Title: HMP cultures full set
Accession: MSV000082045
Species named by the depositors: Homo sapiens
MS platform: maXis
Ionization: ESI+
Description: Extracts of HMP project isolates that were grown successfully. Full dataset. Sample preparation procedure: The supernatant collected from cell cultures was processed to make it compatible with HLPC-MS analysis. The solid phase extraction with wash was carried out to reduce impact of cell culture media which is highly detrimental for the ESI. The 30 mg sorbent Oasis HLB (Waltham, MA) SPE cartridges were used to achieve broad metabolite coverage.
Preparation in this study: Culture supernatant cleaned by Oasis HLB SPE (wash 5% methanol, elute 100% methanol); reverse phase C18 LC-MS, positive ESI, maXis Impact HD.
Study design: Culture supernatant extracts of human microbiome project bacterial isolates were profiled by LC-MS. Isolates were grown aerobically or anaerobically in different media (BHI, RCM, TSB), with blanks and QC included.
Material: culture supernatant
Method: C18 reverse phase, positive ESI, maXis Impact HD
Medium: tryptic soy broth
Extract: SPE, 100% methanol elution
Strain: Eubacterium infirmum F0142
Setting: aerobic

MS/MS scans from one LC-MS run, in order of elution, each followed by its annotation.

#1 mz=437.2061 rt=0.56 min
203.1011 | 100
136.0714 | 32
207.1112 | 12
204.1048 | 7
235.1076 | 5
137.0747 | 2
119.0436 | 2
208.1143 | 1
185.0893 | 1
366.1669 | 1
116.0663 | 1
C20H29N4O7+; most likely C20H28N4O7 as [M+H]+. No structure assigned. Confidence 0.95.
Peak assignments: 235.1076 = C12H15N2O3+ | 207.1112 = C11H15N2O2+ | 203.1011 = C8H15N2O4+ | 136.0714 = C3H10N3O3+
Candidates for C20H28N4O7 [M+H]+, with the chance of each: 0.21 CC(N)C(=O)NC(Cc1ccc(O)cc1)C(=O)N1CCCC1C(=O)NC(CO)C(=O)O (in silico) | 0.79 not listed

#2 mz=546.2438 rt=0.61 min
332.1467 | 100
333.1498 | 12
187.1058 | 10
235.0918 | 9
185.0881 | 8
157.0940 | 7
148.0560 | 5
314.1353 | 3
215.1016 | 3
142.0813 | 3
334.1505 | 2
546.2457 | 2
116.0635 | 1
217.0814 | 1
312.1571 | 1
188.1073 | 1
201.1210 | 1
C22H36N5O11+; most likely C22H35N5O11 as [M+H]+. No structure assigned. Confidence 0.97.
Peak assignments: 235.0918 = C8H15N2O6+
Candidates for C22H35N5O11 [M+H]+, with the chance of each: 0.22 CC(C)C(NC(=O)C(N)CC(=O)O)C(=O)N1CCCC1C(=O)NC(CO)C(=O)NC(CCC(=O)O)C(=O)O (in silico) | 0.78 not listed

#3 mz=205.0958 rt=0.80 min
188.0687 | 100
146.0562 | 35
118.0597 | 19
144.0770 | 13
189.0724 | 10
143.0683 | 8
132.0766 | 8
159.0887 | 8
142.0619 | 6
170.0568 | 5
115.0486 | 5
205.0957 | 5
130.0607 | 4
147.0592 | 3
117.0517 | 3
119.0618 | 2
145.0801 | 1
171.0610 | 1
Tryptophan, C11H12N2O2, [M+H]+, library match (level 2). SMILES NC(Cc1c[nH]c2ccccc12)C(=O)O Alternative with the same formula: O=C(O)CNCc1c[nH]c2ccccc12.
Peak assignments: 205.0957 = C11H13N2O2+ (precursor) | 188.0687 = C11H10NO2+ loss of NH3

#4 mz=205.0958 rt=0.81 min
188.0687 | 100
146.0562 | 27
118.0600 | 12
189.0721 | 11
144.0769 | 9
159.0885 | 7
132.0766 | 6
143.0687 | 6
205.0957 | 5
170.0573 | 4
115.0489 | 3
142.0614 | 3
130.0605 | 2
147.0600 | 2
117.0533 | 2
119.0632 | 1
Tryptophan, C11H12N2O2, [M+H]+, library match (level 2). SMILES c1ccc2[nH]cc(CC(N)C(=O)O)c2c1 Ambiguous: O=C(O)CNCc1c[nH]c2ccccc12 fits too.
Peak assignments: 205.0957 = C11H13N2O2+ (precursor) | 188.0687 = C11H10NO2+ loss of NH3

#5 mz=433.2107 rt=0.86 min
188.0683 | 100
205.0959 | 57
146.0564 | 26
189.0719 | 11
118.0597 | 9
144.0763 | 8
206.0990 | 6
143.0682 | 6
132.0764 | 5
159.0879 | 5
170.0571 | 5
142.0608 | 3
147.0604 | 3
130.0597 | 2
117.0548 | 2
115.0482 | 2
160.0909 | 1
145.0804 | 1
C21H29N4O6+; most likely C21H28N4O6 as [M+H]+. No structure assigned. Confidence 0.97.
Peak assignments: 205.0959 = C11H13N2O2+ | 159.0879 = C5H11N4O2+ | 146.0564 = C4H8N3O3+ | 144.0763 = C5H10N3O2+ | 132.0764 = C4H10N3O2+ | 118.0597 = C3H8N3O2+

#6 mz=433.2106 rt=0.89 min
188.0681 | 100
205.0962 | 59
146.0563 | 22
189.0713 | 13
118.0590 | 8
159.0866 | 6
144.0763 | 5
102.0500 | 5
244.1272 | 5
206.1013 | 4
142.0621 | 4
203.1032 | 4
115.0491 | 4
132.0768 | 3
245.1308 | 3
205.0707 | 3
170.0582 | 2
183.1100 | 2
C21H29N4O6+; most likely C21H28N4O6 as [M+H]+. No structure assigned. Confidence 0.95.
Peak assignments: 244.1272 = C10H18N3O4+ | 205.0962 = C11H13N2O2+ | 159.0866 = C5H11N4O2+ | 146.0563 = C4H8N3O3+ | 144.0763 = C5H10N3O2+

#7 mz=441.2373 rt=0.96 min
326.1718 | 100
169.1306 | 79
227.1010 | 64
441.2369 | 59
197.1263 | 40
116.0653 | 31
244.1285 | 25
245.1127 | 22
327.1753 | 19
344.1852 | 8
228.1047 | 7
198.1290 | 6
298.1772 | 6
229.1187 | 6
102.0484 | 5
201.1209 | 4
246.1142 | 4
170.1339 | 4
C20H33N4O7+; most likely C20H32N4O7 as [M+H]+. No structure assigned. Confidence 0.97.
Peak assignments: 441.2369 = C20H33N4O7+ (precursor) | 245.1127 = C10H17N2O5+ | 244.1285 = C10H18N3O4+ | 229.1187 = C10H17N2O4+ | 227.1010 = C10H15N2O4+ | 197.1263 = C10H17N2O2+
Candidates for C20H32N4O7 [M+H]+, with the chance of each: 0.14 CC(C)C(NC(=O)C1CCCN1)C(=O)NC(CCC(=O)O)C(=O)N1CCCC1C(=O)O (in silico) | 0.86 not listed

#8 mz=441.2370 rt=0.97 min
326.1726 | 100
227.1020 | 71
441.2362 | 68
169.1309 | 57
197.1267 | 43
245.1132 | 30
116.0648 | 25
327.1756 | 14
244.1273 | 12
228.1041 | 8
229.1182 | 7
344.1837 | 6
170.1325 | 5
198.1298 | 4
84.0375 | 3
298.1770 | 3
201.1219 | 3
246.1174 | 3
C20H33N4O7+; most likely C20H32N4O7 as [M+H]+. No structure assigned. Confidence 0.95.
Peak assignments: 441.2362 = C20H33N4O7+ (precursor) | 245.1132 = C10H17N2O5+ | 244.1273 = C10H18N3O4+ | 229.1182 = C10H17N2O4+ | 227.1020 = C10H15N2O4+ | 197.1267 = C10H17N2O2+
Candidates for C20H32N4O7 [M+H]+, with the chance of each: 0.14 CC(C)C(NC(=O)C1CCCN1)C(=O)NC(CCC(=O)O)C(=O)N1CCCC1C(=O)O (in silico) | 0.86 not listed

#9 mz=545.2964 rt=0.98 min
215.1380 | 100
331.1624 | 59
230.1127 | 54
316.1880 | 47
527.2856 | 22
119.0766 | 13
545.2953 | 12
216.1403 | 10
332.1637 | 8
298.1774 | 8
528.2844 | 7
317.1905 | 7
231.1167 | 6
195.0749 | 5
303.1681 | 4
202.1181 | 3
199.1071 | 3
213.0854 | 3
C23H41N6O9+; most likely C23H40N6O9 as [M+H]+. No structure assigned. Confidence 0.98.
Peak assignments: 545.2953 = C23H41N6O9+ (precursor) | 230.1127 = C9H16N3O4+ | 215.1380 = C10H19N2O3+ | 195.0749 = C9H11N2O3+
Candidates for C23H40N6O9 [M+H]+, with the chance of each: 0.22 CC(C)C(NC(=O)C1CCCN1C(=O)C(NC(=O)C(CCC(N)=O)NC(=O)C(N)C(C)O)C(C)O)C(=O)O (in silico) | 0.78 not listed

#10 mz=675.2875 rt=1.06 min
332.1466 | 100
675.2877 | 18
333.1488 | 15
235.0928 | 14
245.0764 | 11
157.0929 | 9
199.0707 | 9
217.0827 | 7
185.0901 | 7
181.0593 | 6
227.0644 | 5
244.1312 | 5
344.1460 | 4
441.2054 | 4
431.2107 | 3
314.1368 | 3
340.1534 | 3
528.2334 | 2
C27H43N6O14+; most likely C27H42N6O14 as [M+H]+. No structure assigned. Confidence 0.96.
Peak assignments: 675.2877 = C27H43N6O14+ (precursor) | 181.0593 = C8H9N2O3+
Candidates for C27H42N6O14 [M+H]+, with the chance of each: 0.11 CC(C)C(NC(=O)C(CC(=O)O)NC(=O)C(N)CCC(=O)O)C(=O)N1CCCC1C(=O)NC(CO)C(=O)NC(CCC(=O)O)C(=O)O (in silico) | 0.04 CC(C)C(NC(=O)C(CCC(=O)O)NC(=O)C(N)CC(=O)O)C(=O)N1CCCC1C(=O)NC(CO)C(=O)NC(CCC(=O)O)C(=O)O (in silico) | 0.85 not listed

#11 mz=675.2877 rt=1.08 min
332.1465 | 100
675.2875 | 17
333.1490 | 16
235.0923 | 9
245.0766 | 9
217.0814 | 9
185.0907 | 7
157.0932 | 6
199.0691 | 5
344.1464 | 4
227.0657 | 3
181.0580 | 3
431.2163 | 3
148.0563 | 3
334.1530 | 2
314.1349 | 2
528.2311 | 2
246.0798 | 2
C27H43N6O14+; most likely C27H42N6O14 as [M+H]+. No structure assigned. Confidence 0.96.
Peak assignments: 675.2875 = C27H43N6O14+ (precursor) | 185.0907 = C8H13N2O3+
Candidates for C27H42N6O14 [M+H]+, with the chance of each: 0.11 CC(C)C(NC(=O)C(CC(=O)O)NC(=O)C(N)CCC(=O)O)C(=O)N1CCCC1C(=O)NC(CO)C(=O)NC(CCC(=O)O)C(=O)O (in silico) | 0.04 CC(C)C(NC(=O)C(CCC(=O)O)NC(=O)C(N)CC(=O)O)C(=O)N1CCCC1C(=O)NC(CO)C(=O)NC(CCC(=O)O)C(=O)O (in silico) | 0.85 not listed

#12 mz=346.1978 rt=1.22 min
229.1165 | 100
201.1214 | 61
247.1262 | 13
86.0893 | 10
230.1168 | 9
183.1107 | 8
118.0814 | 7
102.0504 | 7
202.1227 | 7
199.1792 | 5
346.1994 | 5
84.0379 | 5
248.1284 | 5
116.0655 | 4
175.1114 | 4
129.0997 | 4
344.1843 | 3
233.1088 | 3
C15H28N3O6+; most likely C15H27N3O6 as [M+H]+. No structure assigned. Confidence 0.96.
Peak assignments: 346.1994 = C15H28N3O6+ (precursor) | 247.1262 = C10H19N2O5+ loss of C5H9NO | 230.1168 = C14H16NO2+ | 229.1165 = C10H17N2O4+ | 201.1214 = C9H17N2O3+ | 199.1792 = C11H23N2O+ | 175.1114 = C12H15O+
Candidates for C15H27N3O6 [M+H]+, with the chance of each: 0.10 Val-Glu-Val, CC(C)C(N)C(=O)NC(CCC(=O)O)C(=O)NC(C(=O)O)C(C)C | 0.04 Glu-Val-Val, CC(C)C(NC(=O)C(NC(=O)C(N)CCC(=O)O)C(C)C)C(=O)O | 0.86 not listed

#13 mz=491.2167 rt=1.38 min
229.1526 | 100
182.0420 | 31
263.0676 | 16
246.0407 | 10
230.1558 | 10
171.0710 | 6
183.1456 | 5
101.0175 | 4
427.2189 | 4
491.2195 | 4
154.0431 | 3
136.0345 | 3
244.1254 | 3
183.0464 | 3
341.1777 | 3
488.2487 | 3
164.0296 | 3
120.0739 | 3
C20H35N4O8S+; most likely C20H34N4O8S as [M+H]+. No structure assigned. Confidence 0.92.
Peak assignments: 491.2195 = C20H35N4O8S+ (precursor) | 229.1526 = C11H21N2O3+ | 101.0175 = C3H5N2S+

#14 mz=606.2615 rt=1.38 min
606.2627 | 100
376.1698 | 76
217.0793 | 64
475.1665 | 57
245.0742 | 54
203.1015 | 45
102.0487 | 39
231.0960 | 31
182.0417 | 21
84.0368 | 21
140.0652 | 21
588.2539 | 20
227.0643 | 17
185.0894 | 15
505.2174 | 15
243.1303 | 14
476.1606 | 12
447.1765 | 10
C24H40N5O13+; most likely C24H39N5O13 as [M+H]+. No structure assigned. Confidence 0.94.
Peak assignments: 606.2627 = C24H40N5O13+ (precursor) | 588.2539 = C24H38N5O12+ loss of H2O | 476.1606 = C17H26N5O11+ | 447.1765 = C22H27N2O8+ | 376.1698 = C15H26N3O8+ | 243.1303 = C6H19N4O6+ | 231.0960 = C9H15N2O5+ | 217.0793 = C6H11N5O4+• | 203.1015 = C8H15N2O4+ | 185.0894 = C6H11N5O2+•

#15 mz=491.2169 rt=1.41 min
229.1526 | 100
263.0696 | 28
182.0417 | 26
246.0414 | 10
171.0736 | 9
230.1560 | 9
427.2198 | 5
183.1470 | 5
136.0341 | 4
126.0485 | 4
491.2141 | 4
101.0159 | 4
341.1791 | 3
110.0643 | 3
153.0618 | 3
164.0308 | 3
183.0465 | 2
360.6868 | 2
C20H35N4O8S+; most likely C20H34N4O8S as [M+H]+. No structure assigned. Confidence 0.91.
Peak assignments: 491.2141 = C20H35N4O8S+ (precursor) | 246.0414 = C9H12NO5S+ | 229.1526 = C11H21N2O3+

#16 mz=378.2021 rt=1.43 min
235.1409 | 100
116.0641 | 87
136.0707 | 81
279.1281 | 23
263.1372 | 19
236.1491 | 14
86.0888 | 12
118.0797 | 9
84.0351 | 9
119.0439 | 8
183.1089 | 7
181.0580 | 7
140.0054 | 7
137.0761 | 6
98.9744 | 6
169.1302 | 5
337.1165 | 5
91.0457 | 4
C19H28N3O5+; most likely C19H27N3O5 as [M+H]+. No structure assigned. Likely class: Carboxylic acids and derivatives. Confidence 0.95.
Peak assignments: 263.1372 = C14H19N2O3+ | 236.1491 = C10H22NO5+ | 136.0707 = C3H10N3O3+ | 119.0439 = C3H7N2O3+
Candidates for C19H27N3O5 [M+H]+, with the chance of each: 0.14 Tyr-Val-Pro, CC(C)C(NC(=O)C(N)Cc1ccc(O)cc1)C(=O)N1CCCC1C(=O)O | 0.07 Val-Tyr-Pro, CC(C)C(N)C(=O)NC(Cc1ccc(O)cc1)C(=O)N1CCCC1C(=O)O | 0.79 not listed

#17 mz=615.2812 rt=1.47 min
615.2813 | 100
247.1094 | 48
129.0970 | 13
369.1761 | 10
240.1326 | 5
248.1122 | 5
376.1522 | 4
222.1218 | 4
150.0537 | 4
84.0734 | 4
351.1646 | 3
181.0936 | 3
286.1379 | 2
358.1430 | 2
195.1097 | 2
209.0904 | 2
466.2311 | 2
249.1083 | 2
C26H43N6O9S+; most likely C26H42N6O9S as [M+H]+. No structure assigned. Likely class: Polypeptides. Confidence 0.93.
Peak assignments: 615.2813 = C26H43N6O9S+ (precursor) | 369.1761 = C16H25N4O6+ | 240.1326 = C11H18N3O3+ | 209.0904 = C10H13N2O3+ | 181.0936 = C4H13N4O4+ | 150.0537 = C8H8NO2+
Candidates for C26H42N6O9S [M+H]+, with the chance of each: 0.23 CSCCC(NC(=O)C1CCCN1C(=O)C(CCC(=O)O)NC(=O)C(CCCCN)NC(=O)C1CCC(=O)N1)C(=O)O (in silico) | 0.77 not listed

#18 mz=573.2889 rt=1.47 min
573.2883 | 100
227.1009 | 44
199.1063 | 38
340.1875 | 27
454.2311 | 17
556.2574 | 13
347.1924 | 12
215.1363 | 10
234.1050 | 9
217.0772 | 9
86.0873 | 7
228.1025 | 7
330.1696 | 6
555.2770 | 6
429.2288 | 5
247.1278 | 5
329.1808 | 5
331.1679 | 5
No annotation.

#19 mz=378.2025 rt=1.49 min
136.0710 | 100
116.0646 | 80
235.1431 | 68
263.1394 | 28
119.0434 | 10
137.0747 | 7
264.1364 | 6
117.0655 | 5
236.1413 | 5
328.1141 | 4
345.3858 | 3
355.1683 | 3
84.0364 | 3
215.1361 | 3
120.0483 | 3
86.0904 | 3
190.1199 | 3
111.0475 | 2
C19H28N3O5+; most likely C19H27N3O5 as [M+H]+. No structure assigned. Likely class: Carboxylic acids and derivatives. Confidence 0.97.
Peak assignments: 264.1364 = C18H18NO+ | 263.1394 = C14H19N2O3+ | 236.1413 = C17H18N+ | 235.1431 = C13H19N2O2+ | 136.0710 = C3H10N3O3+
Candidates for C19H27N3O5 [M+H]+, with the chance of each: 0.15 Tyr-Val-Pro, CC(C)C(NC(=O)C(N)Cc1ccc(O)cc1)C(=O)N1CCCC1C(=O)O | 0.07 Val-Tyr-Pro, CC(C)C(N)C(=O)NC(Cc1ccc(O)cc1)C(=O)N1CCCC1C(=O)O | 0.78 not listed

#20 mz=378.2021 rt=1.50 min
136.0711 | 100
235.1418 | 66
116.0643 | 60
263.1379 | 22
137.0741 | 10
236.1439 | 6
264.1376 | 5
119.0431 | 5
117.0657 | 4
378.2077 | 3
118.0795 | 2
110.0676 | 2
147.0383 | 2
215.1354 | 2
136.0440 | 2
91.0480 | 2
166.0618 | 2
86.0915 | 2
C19H28N3O5+; most likely C19H27N3O5 as [M+H]+. No structure assigned. Confidence 0.97.
Peak assignments: 264.1376 = C18H18NO+ | 263.1379 = C14H19N2O3+ | 235.1418 = C13H19N2O2+ | 136.0711 = C3H10N3O3+
Candidates for C19H27N3O5 [M+H]+, with the chance of each: 0.15 Tyr-Val-Pro, CC(C)C(NC(=O)C(N)Cc1ccc(O)cc1)C(=O)N1CCCC1C(=O)O | 0.07 Val-Tyr-Pro, CC(C)C(N)C(=O)NC(Cc1ccc(O)cc1)C(=O)N1CCCC1C(=O)O | 0.78 not listed

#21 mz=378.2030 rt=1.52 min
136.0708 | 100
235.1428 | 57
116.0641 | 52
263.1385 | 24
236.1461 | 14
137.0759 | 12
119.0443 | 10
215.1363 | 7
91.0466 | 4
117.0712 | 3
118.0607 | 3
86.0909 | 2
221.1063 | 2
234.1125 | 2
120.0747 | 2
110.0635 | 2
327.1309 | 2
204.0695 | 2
C19H28N3O5+; most likely C19H27N3O5 as [M+H]+. No structure assigned. Confidence 0.97.
Peak assignments: 263.1385 = C14H19N2O3+ | 235.1428 = C13H19N2O2+ | 136.0708 = C3H10N3O3+ | 119.0443 = C3H7N2O3+
Candidates for C19H27N3O5 [M+H]+, with the chance of each: 0.15 Tyr-Val-Pro, CC(C)C(NC(=O)C(N)Cc1ccc(O)cc1)C(=O)N1CCCC1C(=O)O | 0.07 Val-Tyr-Pro, CC(C)C(N)C(=O)NC(Cc1ccc(O)cc1)C(=O)N1CCCC1C(=O)O | 0.78 not listed

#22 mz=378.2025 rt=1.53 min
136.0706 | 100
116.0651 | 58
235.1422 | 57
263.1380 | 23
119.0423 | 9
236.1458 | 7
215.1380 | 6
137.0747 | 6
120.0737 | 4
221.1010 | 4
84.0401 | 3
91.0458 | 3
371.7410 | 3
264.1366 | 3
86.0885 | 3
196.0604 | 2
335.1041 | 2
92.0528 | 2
C19H28N3O5+; most likely C19H27N3O5 as [M+H]+. No structure assigned. Confidence 0.97.
Peak assignments: 263.1380 = C14H19N2O3+ | 235.1422 = C13H19N2O2+ | 215.1380 = C10H19N2O3+ | 136.0706 = C3H10N3O3+
Candidates for C19H27N3O5 [M+H]+, with the chance of each: 0.15 Tyr-Val-Pro, CC(C)C(NC(=O)C(N)Cc1ccc(O)cc1)C(=O)N1CCCC1C(=O)O | 0.07 Val-Tyr-Pro, CC(C)C(N)C(=O)NC(Cc1ccc(O)cc1)C(=O)N1CCCC1C(=O)O | 0.78 not listed

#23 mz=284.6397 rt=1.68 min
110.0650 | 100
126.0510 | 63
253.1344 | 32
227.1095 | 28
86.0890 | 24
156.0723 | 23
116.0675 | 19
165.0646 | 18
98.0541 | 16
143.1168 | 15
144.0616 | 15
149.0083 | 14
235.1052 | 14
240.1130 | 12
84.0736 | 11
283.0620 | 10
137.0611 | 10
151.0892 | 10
Not annotated.

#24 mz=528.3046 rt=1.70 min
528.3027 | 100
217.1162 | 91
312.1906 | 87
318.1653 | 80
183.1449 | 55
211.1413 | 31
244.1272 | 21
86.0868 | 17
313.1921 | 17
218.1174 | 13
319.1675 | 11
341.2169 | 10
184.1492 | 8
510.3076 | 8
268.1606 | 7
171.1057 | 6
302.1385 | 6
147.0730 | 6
C24H42N5O8+; most likely C24H41N5O8 as [M+H]+. No structure assigned. Confidence 0.95.
Peak assignments: 528.3027 = C24H42N5O8+ (precursor) | 318.1653 = C13H24N3O6+ | 312.1906 = C15H26N3O4+ | 268.1606 = C8H22N5O5+ | 244.1272 = C10H18N3O4+ | 211.1413 = C9H17N5O+•
Candidates for C24H41N5O8 [M+H]+, with the chance of each: 0.08 CCC(C)C(NC(=O)C1CCCN1)C(=O)NC(C(=O)N1CCCC1C(=O)NC(C(=O)O)C(C)O)C(C)O (in silico) | 0.05 CC(C)CC(NC(=O)C1CCCN1)C(=O)NC(C(=O)N1CCCC1C(=O)NC(C(=O)O)C(C)O)C(C)O (in silico) | 0.87 not listed

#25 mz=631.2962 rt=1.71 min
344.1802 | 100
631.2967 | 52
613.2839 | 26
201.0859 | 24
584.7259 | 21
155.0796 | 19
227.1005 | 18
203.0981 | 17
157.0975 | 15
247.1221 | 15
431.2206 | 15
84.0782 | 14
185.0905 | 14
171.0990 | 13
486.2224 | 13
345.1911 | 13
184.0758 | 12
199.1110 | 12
Level 4: C34H41F3N2O6 | [M+H]+.
Peak assignments: 631.2967 = C34H42F3N2O6+ (precursor) | 613.2839 = C34H40F3N2O5+ loss of H2O | 201.0859 = C8H13N2O4+ | 171.0990 = C7H14F3O+ | 157.0975 = C7H13N2O2+ | 155.0796 = C5H10F3N2+

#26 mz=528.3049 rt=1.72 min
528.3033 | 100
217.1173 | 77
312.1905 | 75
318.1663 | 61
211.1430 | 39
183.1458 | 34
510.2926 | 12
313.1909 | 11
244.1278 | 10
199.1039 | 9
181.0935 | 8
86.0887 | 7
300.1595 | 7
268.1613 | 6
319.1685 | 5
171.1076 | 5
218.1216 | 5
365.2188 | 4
C24H42N5O8+; most likely C24H41N5O8 as [M+H]+. No structure assigned. Confidence 0.96.
Peak assignments: 528.3033 = C24H42N5O8+ (precursor) | 510.2926 = C24H40N5O7+ loss of H2O | 318.1663 = C13H24N3O6+ | 312.1905 = C15H26N3O4+ | 268.1613 = C8H22N5O5+ | 244.1278 = C10H18N3O4+ | 217.1173 = C9H17N2O4+ | 211.1430 = C11H19N2O2+ | 199.1039 = C4H15N4O5+ | 181.0935 = C4H13N4O4+
Candidates for C24H41N5O8 [M+H]+, with the chance of each: 0.13 CC(C)CC(NC(=O)C1CCCN1)C(=O)NC(C(=O)N1CCCC1C(=O)NC(C(=O)O)C(C)O)C(C)O (in silico) | 0.05 CCC(C)C(NC(=O)C1CCCN1)C(=O)NC(C(=O)N1CCCC1C(=O)NC(C(=O)O)C(C)O)C(C)O (in silico) | 0.82 not listed

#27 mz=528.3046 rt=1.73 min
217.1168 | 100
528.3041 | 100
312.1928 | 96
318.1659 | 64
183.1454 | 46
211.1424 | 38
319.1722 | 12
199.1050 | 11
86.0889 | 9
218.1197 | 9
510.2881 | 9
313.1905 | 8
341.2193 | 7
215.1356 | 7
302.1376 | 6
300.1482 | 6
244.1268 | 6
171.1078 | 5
C24H42N5O8+; most likely C24H41N5O8 as [M+H]+. No structure assigned. Confidence 0.96.
Peak assignments: 528.3041 = C24H42N5O8+ (precursor) | 510.2881 = C24H40N5O7+ loss of H2O | 318.1659 = C13H24N3O6+ | 300.1482 = C8H22N5O7+ | 244.1268 = C10H18N3O4+ | 217.1168 = C9H17N2O4+ | 199.1050 = C7H13N5O2+•
Candidates for C24H41N5O8 [M+H]+, with the chance of each: 0.13 CC(C)CC(NC(=O)C1CCCN1)C(=O)NC(C(=O)N1CCCC1C(=O)NC(C(=O)O)C(C)O)C(C)O (in silico) | 0.05 CCC(C)C(NC(=O)C1CCCN1)C(=O)NC(C(=O)N1CCCC1C(=O)NC(C(=O)O)C(C)O)C(C)O (in silico) | 0.82 not listed

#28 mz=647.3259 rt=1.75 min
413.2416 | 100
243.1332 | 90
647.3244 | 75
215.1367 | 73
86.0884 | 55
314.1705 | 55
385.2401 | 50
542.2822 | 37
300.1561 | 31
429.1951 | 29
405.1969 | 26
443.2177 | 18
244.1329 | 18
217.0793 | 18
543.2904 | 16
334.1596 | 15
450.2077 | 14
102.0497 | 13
C27H47N6O12+; most likely C27H46N6O12 as [M+H]+. No structure assigned. Confidence 0.97.
Peak assignments: 647.3244 = C27H47N6O12+ (precursor) | 542.2822 = C24H40N5O9+ | 443.2177 = C24H31N2O6+ | 413.2416 = C24H33N2O4+ | 314.1705 = C14H24N3O5+ | 244.1329 = C15H18NO2+ | 217.0793 = C6H11N5O4+•

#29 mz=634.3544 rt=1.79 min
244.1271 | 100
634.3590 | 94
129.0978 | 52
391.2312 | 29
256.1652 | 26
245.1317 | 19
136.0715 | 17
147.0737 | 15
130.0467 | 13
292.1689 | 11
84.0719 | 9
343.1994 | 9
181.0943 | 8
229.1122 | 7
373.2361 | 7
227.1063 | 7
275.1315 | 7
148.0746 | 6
C30H48N7O8+; most likely C30H47N7O8 as [M+H]+. No structure assigned. Confidence 0.94.
Peak assignments: 634.3590 = C30H48N7O8+ (precursor) | 343.1994 = C20H27N2O3+ | 292.1689 = C20H22NO+ | 256.1652 = C12H22N3O3+ | 227.1063 = C15H15O2+ | 136.0715 = C3H10N3O3+
Candidates for C30H47N7O8 [M+H]+, with the chance of each: 0.21 CC(C)C(NC(=O)C(CCCCN)NC(=O)C(N)Cc1ccc(O)cc1)C(=O)N1CCCC1C(=O)NC(CCC(N)=O)C(=O)O (in silico) | 0.04 CC(C)C(NC(=O)C(Cc1ccc(O)cc1)NC(=O)C(N)CCCCN)C(=O)N1CCCC1C(=O)NC(CCC(N)=O)C(=O)O (in silico) | 0.75 not listed
